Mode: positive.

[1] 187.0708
{70.065, 86.1} "C4H8N+"
{82.065, 4.9} "C5H8N+"
{97.076, 10.4} "C5H9N2+"
{123.055, 12.3} "C6H7N2O+"
{125.071, 36.7} "C6H9N2O+"
{141.066, 42.5} "C6H9N2O2+"
{169.060, 72.1} "C7H9N2O3+"
{187.071, 100.0} "C7H11N2O4+ precursor"
What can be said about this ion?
Likely formula C7H10N2O4 ([M+H]+, ion C7H11N2O4+). (p = 0.95). RT = 147 s

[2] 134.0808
{70.065, 18.0} "C4H8N+"
{88.076, 100.0} "C4H10NO+"
{98.060, 10.5} "C5H8NO+"
{116.070, 6.8} "C5H10NO2+"
{134.081, 12.7} "C5H12NO3+ precursor"
What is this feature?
Likely formula C5H11NO3 ([M+H]+, ion C5H12NO3+). Likely class: Carboxylic acids and derivatives. (p = 0.98). RT = 101 s.
Ranked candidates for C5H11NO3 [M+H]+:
- 2-amino-4-hydroxypentanoic acid, CC(O)CC(N)C(=O)O 14%
- CCC(O)C(N)C(=O)O 4%
- 2-Amino-4-hydroxy-3-methylbutanoic acid, CC(CO)C(N)C(=O)O 4%
- NC(CCCO)C(=O)O 4%
- other 74%

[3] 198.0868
{110.071, 100.0} "C5H8N3+ histidine immonium"
{126.022, 4.7}
{152.082, 76.5} "C7H10N3O+"
{156.077, 67.0} "C6H10N3O2+"
{180.077, 18.0} "C8H10N3O2+"
{198.087, 58.3} "C8H12N3O3+ precursor"
Identity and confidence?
C8H11N3O3, seen as [M+H]+. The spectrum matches N-Acetylhistidine, CC(=O)NC(Cc1cnc[nH]1)C(=O)O (MSI level 2). Regioisomers cannot be ruled out by MS2. Class: Organic acids and derivatives > Carboxylic acids and derivatives. RT = 136 s

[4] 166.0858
{107.049, 1.6} "C7H7O+"
{120.080, 11.2} "C8H10N+"
{123.068, 1.7} "C7H9NO+•"
{124.087, 1.6}
{138.001, 1.5}
{138.054, 2.2} "C7H8NO2+"
{138.092, 1.3} "C8H12NO+"
{138.102, 4.6}
{148.075, 4.2} "C9H10NO+"
{166.086, 100.0} "C9H12NO2+ precursor"
What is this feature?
Likely formula C9H11NO2 ([M+H]+, ion C9H12NO2+). (p = 0.94). RT = 147 s

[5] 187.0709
{97.076, 9.7} "C5H9N2+"
{113.071, 5.7} "C5H9N2O+"
{123.055, 12.6} "C6H7N2O+"
{125.071, 37.2} "C6H9N2O+"
{128.070, 9.9} "C6H10NO2+"
{141.066, 47.2} "C6H9N2O2+"
{141.102, 24.8}
{169.060, 69.7} "C7H9N2O3+"
{170.081, 10.8}
{187.071, 100.0} "C7H11N2O4+ precursor"
What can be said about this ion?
Likely formula C7H10N2O4 ([M+H]+, ion C7H11N2O4+). (p = 0.95). RT = 123 s

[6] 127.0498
{81.045, 100.0} "C4H5N2+"
{99.055, 4.9} "C4H7N2O+"
{127.050, 43.6} "C5H7N2O2+ precursor"
Annotation?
Composition C5H7N2O2+; not identified further. (p = 1.00). RT = 156 s

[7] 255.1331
{84.081, 70.0} "C5H10N+"
{128.070, 7.8} "C6H10NO2+"
{130.086, 100.0} "C6H12NO2+"
{156.076, 17.9}
{192.102, 19.0} "C11H14NO2+"
{255.133, 57.5} "C12H19N2O4+ precursor"
What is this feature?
Likely formula C12H18N2O4 ([M+H]+, ion C12H19N2O4+). Likely class: Carboxylic acids and derivatives. (p = 0.95). RT = 147 s.
Ranked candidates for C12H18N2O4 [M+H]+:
- Furosine, NC(CCCCNCC(=O)c1ccco1)C(=O)O 19%
- other 81%

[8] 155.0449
{68.050, 4.6} "C4H6N+"
{81.045, 4.3} "C4H5N2+"
{83.060, 4.9} "C4H7N2+"
{84.044, 27.5} "C4H6NO+"
{85.039, 100.0} "C3H5N2O+"
{109.039, 13.9} "C5H5N2O+"
{111.055, 11.2} "C5H7N2O+"
{113.034, 72.3} "C4H5N2O2+"
{127.050, 4.7} "C5H7N2O2+"
{155.045, 38.2} "C6H7N2O3+ precursor"
Identity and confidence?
Composition C6H7N2O3+; not identified further. (p = 0.99). RT = 116 s

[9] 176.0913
{87.044, 49.2} "C4H7O2+"
{90.055, 17.3} "C3H8NO2+"
{98.060, 42.1} "C5H8NO+"
{112.076, 32.1} "C6H10NO+"
{113.079, 36.2}
{115.039, 12.6} "C5H7O3+"
{116.070, 72.9} "C5H10NO2+"
{130.086, 16.7} "C6H12NO2+"
{140.070, 23.3} "C7H10NO2+"
{176.091, 100.0} "C7H14NO4+ precursor"
Best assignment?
Likely formula C7H13NO4 ([M+H]+, ion C7H14NO4+). Likely class: Carboxylic acids and derivatives. (p = 0.98). RT = 132 s.
Ranked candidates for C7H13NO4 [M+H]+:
- Spermidic acid, O=C(O)CCCNCCC(=O)O 36%
- other 64%

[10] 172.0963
{114.066, 4.1}
{125.071, 13.7}
{126.075, 69.1}
{126.091, 100.0} "C7H12NO+"
{172.097, 37.0} "C8H14NO3+ precursor"
Which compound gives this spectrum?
Likely formula C8H13NO3 ([M+H]+, ion C8H14NO3+). (p = 0.97). RT = 141 s

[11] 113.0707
{95.060, 100.0} "C5H7N2+"
{113.071, 26.3} "C5H9N2O+ precursor"
Annotation?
Likely formula C5H8N2O ([M+H]+, ion C5H9N2O+). Likely class: Azoles. (p = 0.99). RT = 155 s

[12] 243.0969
{84.044, 29.1} "C4H6NO+"
{86.060, 10.9} "C4H8NO+"
{132.065, 100.0} "C5H10NO3+"
{197.092, 6.2} "C9H13N2O3+"
{225.087, 8.1} "C10H13N2O4+"
{243.097, 37.9} "C10H15N2O5+ precursor"
What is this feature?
Composition C10H15N2O5+; not identified further. Likely class: Carboxylic acids and derivatives. (p = 1.00). RT = 132 s

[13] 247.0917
{88.039, 2.3} "C3H6NO2+"
{111.055, 4.3} "C5H7N2O+"
{114.066, 10.5}
{115.070, 7.9}
{157.061, 12.6} "C6H9N2O3+"
{183.076, 18.1} "C8H11N2O3+"
{199.071, 8.2} "C8H11N2O4+"
{201.086, 26.2} "C8H13N2O4+"
{229.081, 25.5} "C9H13N2O5+"
{247.092, 100.0} "C9H15N2O6+ precursor"
Which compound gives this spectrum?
Likely formula C9H14N2O6 ([M+H]+, ion C9H15N2O6+). (p = 0.87). RT = 146 s

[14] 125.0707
{69.033, 1.5} "C4H5O+"
{79.018, 1.4} "C5H3O+"
{82.065, 2.7} "C5H8N+"
{84.044, 3.6} "C4H6NO+"
{96.068, 18.9}
{97.028, 7.0}
{97.076, 32.4} "C5H9N2+"
{108.044, 3.7} "C6H6NO+"
{125.071, 100.0} "C6H9N2O+ precursor"
What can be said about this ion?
Composition C6H9N2O+; not identified further. (p = 1.00). RT = 127 s

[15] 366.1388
{126.055, 9.8} "C6H8NO2+"
{138.055, 100.0} "C7H8NO2+"
{168.065, 56.9} "C8H10NO3+"
{186.076, 12.0} "C8H12NO4+"
{204.086, 16.8} "C8H14NO5+"
{366.140, 11.5} "C14H24NO10+ precursor"
What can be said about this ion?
[M+H-H2O]+, C14H25NO11, CC(=O)NC1C(O)OC(CO)C(OC2OC(CO)C(O)C(O)C2O)C1O, Gal.beta.1-4GlcNAc [level 2] The isomer Glycan Lacto-N-biose (CC(=O)NC1C(O)OC(CO)C(O)C1OC1OC(CO)C(O)C(O)C1O) fits about as well. Class: Organic oxygen compounds > Organooxygen compounds. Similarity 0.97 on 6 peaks. RT = 146 s

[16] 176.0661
{60.056, 10.8}
{74.024, 4.1} "C2H4NO2+"
{88.039, 47.2} "C3H6NO2+"
{112.050, 9.0} "C4H6N3O+"
{116.034, 10.5} "C4H6NO3+"
{130.061, 9.3} "C4H8N3O2+"
{131.045, 18.7} "C4H7N2O3+"
{134.045, 30.7} "C4H8NO4+"
{158.056, 14.0} "C5H8N3O3+"
{176.066, 100.0} "C5H10N3O4+ precursor"
Best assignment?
C5H9N3O4, seen as [M+H]+. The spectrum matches Guanidinosuccinate, N=C(N)NC(CC(=O)O)C(=O)O (MSI level 2). Compound class: Organic acids and derivatives / Carboxylic acids and derivatives. RT = 102 s

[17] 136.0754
{91.054, 18.8} "C7H7+"
{119.049, 100.0} "C8H7O+"
{136.076, 31.0} "C8H10NO+ precursor"
Best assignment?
Composition C8H10NO+; not identified further. (p = 1.00). RT = 127 s

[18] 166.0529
{56.050, 27.1} "C3H6N+"
{58.065, 4.8}
{74.024, 100.0} "C2H4NO2+"
{75.026, 21.0}
{102.055, 19.9} "C4H8NO2+"
{120.081, 14.7}
{138.102, 9.8}
{149.026, 14.7} "C5H9O3S+"
{166.053, 16.4} "C5H12NO3S+ precursor"
What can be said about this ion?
[M+H]+ of Methionine sulfoxide (C5H11NO3S); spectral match. CS(=O)CCC(N)C(=O)O. Belongs to Organic acids and derivatives / Carboxylic acids and derivatives. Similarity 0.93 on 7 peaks. RT = 101 s

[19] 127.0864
{68.050, 6.9} "C4H6N+"
{69.034, 3.9} "C4H5O+"
{81.033, 9.8} "C5H5O+"
{81.045, 13.8} "C4H5N2+"
{85.076, 8.5} "C4H9N2+"
{99.044, 5.3}
{109.028, 8.9}
{109.076, 88.6} "C6H9N2+"
{110.071, 3.8}
{127.086, 100.0} "C6H11N2O+ precursor"
Identity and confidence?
Likely formula C6H10N2O ([M+H]+, ion C6H11N2O+). (p = 0.93). RT = 151 s

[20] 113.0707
{55.054, 5.1} "C4H7+"
{57.034, 9.5} "C3H5O+"
{67.018, 8.7} "C4H3O+"
{67.054, 14.9}
{69.034, 10.1} "C4H5O+"
{70.029, 14.4} "C3H4NO+"
{83.049, 12.2}
{95.013, 34.8}
{95.060, 100.0} "C5H7N2+"
{113.071, 83.7} "C5H9N2O+ precursor"
Annotation?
Likely formula C5H8N2O ([M+H]+, ion C5H9N2O+). (p = 0.95). RT = 120 s

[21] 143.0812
{72.044, 6.1} "C3H6NO+"
{96.068, 24.1}
{97.076, 10.7} "C5H9N2+"
{125.071, 100.0} "C6H9N2O+"
{143.081, 48.0} "C6H11N2O2+ precursor"
What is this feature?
Composition C6H11N2O2+; not identified further. (p = 1.00). RT = 145 s

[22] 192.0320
{70.065, 12.7}
{76.039, 14.8}
{88.039, 22.6} "C3H6NO2+"
{89.023, 7.6}
{100.021, 11.9} "C4H6NS+"
{105.000, 8.8} "C3H5O2S+"
{146.027, 100.0} "C5H8NO2S+"
{174.087, 21.7}
{174.111, 7.1}
{192.032, 13.7} "C6H10NO4S+ precursor"
Which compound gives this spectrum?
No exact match. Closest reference: a known compound, CC(NC(CS)C(=O)O)C(=O)O ([M+H]+ 194.0482), shifted by -2.0157 (-H2). Ion C6H10NO4S+, neutral C6H9NO4S. Treat the relationship as a lead only. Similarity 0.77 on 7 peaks. RT = 140 s

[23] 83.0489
{53.039, 3.0} "C4H5+"
{55.018, 22.5} "C3H3O+"
{55.055, 48.7} "C4H7+"
{56.050, 3.1}
{83.049, 100.0} "C5H7O+ precursor"
Best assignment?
Composition C5H7O+; not identified further. (p = 1.00). RT = 134 s

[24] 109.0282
{53.039, 31.0} "C4H5+"
{55.018, 17.4} "C3H3O+"
{64.986, 7.2}
{81.033, 95.9} "C5H5O+"
{109.028, 100.0} "C6H5O2+ precursor"
Best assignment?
Composition C6H5O2+; not identified further. (p = 1.00). RT = 135 s

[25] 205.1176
{70.029, 13.0} "C3H4NO+"
{84.044, 17.0} "C4H6NO+"
{90.055, 24.6} "C3H8NO2+"
{130.050, 37.1} "C5H8NO3+"
{142.086, 100.0} "C7H12NO2+"
{159.075, 28.6} "C6H11N2O3+"
{159.112, 22.3} "C7H15N2O2+"
{170.081, 87.9} "C8H12NO3+"
{188.091, 14.7} "C8H14NO4+"
{205.118, 51.4} "C8H17N2O4+ precursor"
Identity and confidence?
Likely formula C8H16N2O4 ([M+H]+, ion C8H17N2O4+). Likely class: Carboxylic acids and derivatives. (p = 0.95). RT = 132 s

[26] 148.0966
{58.065, 13.3} "C3H8N+"
{62.060, 62.7} "C2H8NO+"
{72.081, 6.1} "C4H10N+"
{74.024, 32.0} "C2H4NO2+"
{84.081, 23.0} "C5H10N+"
{87.044, 100.0} "C4H7O2+"
{102.055, 4.2} "C4H8NO2+"
{102.091, 32.0} "C5H12NO+"
{130.086, 14.1} "C6H12NO2+"
{148.097, 89.6} "C6H14NO3+ precursor"
What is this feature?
Composition C6H14NO3+; not identified further. (p = 1.00). RT = 158 s

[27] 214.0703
{110.023, 43.1} "C5H4NO2+"
{128.034, 15.7} "C5H6NO3+"
{150.055, 23.3} "C8H8NO2+"
{154.050, 12.8} "C7H8NO3+"
{168.065, 14.4} "C8H10NO3+"
{196.060, 100.0} "C9H10NO4+"
{214.070, 4.6} "C9H12NO5+ precursor"
What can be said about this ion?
Composition C9H12NO5+; not identified further. (p = 1.00). RT = 118 s

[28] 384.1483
{84.044, 4.8} "C4H6NO+"
{126.055, 54.8} "C6H8NO2+"
{138.055, 52.3} "C7H8NO2+"
{144.066, 15.0} "C6H10NO3+"
{168.065, 31.8} "C8H10NO3+"
{186.076, 29.9} "C8H12NO4+"
{204.086, 100.0} "C8H14NO5+"
{222.097, 9.4} "C8H16NO6+"
{366.139, 5.2} "C14H24NO10+"
Which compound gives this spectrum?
Gal.beta.1-4GlcNAc, CC(=O)NC1C(O)OC(CO)C(OC2OC(CO)C(O)C(O)C2O)C1O or a close isomer (C14H25NO11, [M+H]+). Likely class: Organooxygen compounds. (p = 1.00). RT = 150 s.
Ranked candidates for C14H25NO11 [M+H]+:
- Gal.beta.1-4GlcNAc, CC(=O)NC1C(O)OC(CO)C(OC2OC(CO)C(O)C(O)C2O)C1O 27%
- Glycan Lacto-N-biose, CC(=O)NC1C(O)OC(CO)C(O)C1OC1OC(CO)C(O)C(O)C1O 14%
- beta-Galp-(1->6)-GlcNAcp, CC(=O)NC1C(O)OC(COC2OC(CO)C(O)C(O)C2O)C(O)C1O 7%
- beta-GalpNAc-(1->2)-Galp, CC(=O)NC1C(OC2C(O)OC(CO)C(O)C2O)OC(CO)C(O)C1O 3%
- other 49%

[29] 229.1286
{70.065, 48.4} "C4H8N+"
{114.066, 55.3} "C4H8N3O+"
{116.070, 49.4} "C5H10NO2+"
{166.097, 28.2} "C8H12N3O+"
{184.108, 8.5} "C8H14N3O2+"
{211.118, 5.4} "C9H15N4O2+"
{212.102, 9.8} "C9H14N3O3+"
{229.129, 100.0} "C9H17N4O3+ precursor"
Which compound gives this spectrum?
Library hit: N(delta)-(5-Methyl-4-oxo-2-imidazolin-2-yl)ornithine; C9H16N4O3; [M+H]+; CC1N=C(NCCCC(N)C(=O)O)NC1=O. Ambiguous: Cc1[nH]c(NCCCC(N)C(=O)O)nc1O fits too. Class: Carboxylic acids and derivatives. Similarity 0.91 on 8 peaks. RT = 117 s

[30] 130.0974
{70.065, 100.0} "C4H8N+"
{84.044, 11.7} "C4H6NO+"
{84.081, 21.8}
{85.084, 62.0}
Which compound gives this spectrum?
Composition C5H12N3O+; not identified further. (p = 0.96). RT = 149 s

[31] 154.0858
{108.044, 46.2} "C6H6NO+"
{109.052, 10.1} "C6H7NO+•"
{110.060, 1.9} "C6H8NO+"
{136.039, 9.3}
{136.075, 2.5} "C8H10NO+"
{154.086, 100.0} "C8H12NO2+ precursor"
What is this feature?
Likely formula C8H11NO2 ([M+H]+, ion C8H12NO2+). (p = 0.96). RT = 138 s

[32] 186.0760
{60.045, 12.5} "C2H6NO+"
{96.044, 13.7} "C5H6NO+"
{98.060, 17.9} "C5H8NO+"
{126.055, 46.2} "C6H8NO2+"
{127.039, 8.2} "C6H7O3+"
{138.055, 100.0} "C7H8NO2+"
{140.070, 20.6} "C7H10NO2+"
{144.065, 77.2} "C6H10NO3+"
{168.065, 23.1} "C8H10NO3+"
{186.076, 53.1} "C8H12NO4+ precursor"
What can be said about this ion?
Composition C8H12NO4+; not identified further. Likely class: Organooxygen compounds. (p = 1.00). RT = 111 s

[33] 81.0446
{52.018, 2.2} "C3H2N+"
{53.039, 14.8}
{54.034, 39.8} "C3H4N+"
{79.054, 4.5}
{81.045, 100.0} "C4H5N2+ precursor"
Identity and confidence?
Likely formula C4H4N2 ([M+H]+, ion C4H5N2+). (p = 0.90). RT = 112 s.
Ranked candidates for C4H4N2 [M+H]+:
- Pyridazine, c1ccnnc1 14%
- Pyrimidine, c1cncnc1 9%
- Pyrazine, c1cnccn1 7%
- other 70%

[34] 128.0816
{56.050, 2.8} "C3H6N+"
{57.045, 13.1} "C2H5N2+"
{72.044, 2.0} "C3H6NO+"
{82.029, 9.1} "C4H4NO+"
{82.065, 13.1}
{84.044, 2.4} "C4H6NO+"
{100.039, 3.0}
{100.076, 2.8}
{110.060, 3.2}
{128.082, 100.0} "C5H10N3O+ precursor"
Identity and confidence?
Composition C5H10N3O+; not identified further. (p = 0.98). RT = 125 s

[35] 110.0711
{56.050, 4.2} "C3H6N+"
{67.042, 2.2}
{67.054, 1.8}
{81.045, 3.9} "C4H5N2+"
{82.037, 4.3}
{82.065, 11.1}
{83.060, 42.0} "C4H7N2+"
{93.045, 28.3} "C5H5N2+"
{105.003, 1.7}
{110.071, 100.0} "C5H8N3+ precursor"
What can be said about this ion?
Composition C5H8N3+; not identified further. (p = 1.00). RT = 131 s

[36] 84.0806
{56.050, 100.0} "C3H6N+"
{84.081, 73.4} "C5H10N+ precursor"
Identity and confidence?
Composition C5H10N+; not identified further. (p = 1.00). RT = 143 s.
Ranked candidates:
- Pentanenitrile, CCCCC#N as [M+H]+ 11%
- piperidin-2-ol, OC1CCCCN1 as [M+H-H2O]+ 3%
- piperidin-4-ol, OC1CCNCC1 as [M+H-H2O]+ 3%
- Prolinol, OCC1CCCN1 as [M+H-H2O]+ 3%
- Pentanamide, CCCCC(N)=O as [M+H-H2O]+ 3%
- other 77%

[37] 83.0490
{53.039, 2.4} "C4H5+"
{55.018, 2.7} "C3H3O+"
{55.054, 44.7} "C4H7+"
{56.050, 23.9}
{83.049, 100.0} "C5H7O+ precursor"
What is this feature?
Composition C5H7O+; not identified further. (p = 1.00). RT = 113 s

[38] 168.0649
{96.044, 34.2} "C5H6NO+"
{98.060, 13.4} "C5H8NO+"
{122.060, 4.4} "C7H8NO+"
{126.055, 32.7} "C6H8NO2+"
{138.055, 100.0} "C7H8NO2+"
{150.055, 13.8} "C8H8NO2+"
{168.065, 34.8} "C8H10NO3+ precursor"
Which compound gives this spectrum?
Composition C8H10NO3+; not identified further. (p = 1.00). RT = 114 s

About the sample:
Source: Homo sapiens
Treatment: smokers
Method: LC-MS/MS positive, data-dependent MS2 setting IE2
Material: urine
Study: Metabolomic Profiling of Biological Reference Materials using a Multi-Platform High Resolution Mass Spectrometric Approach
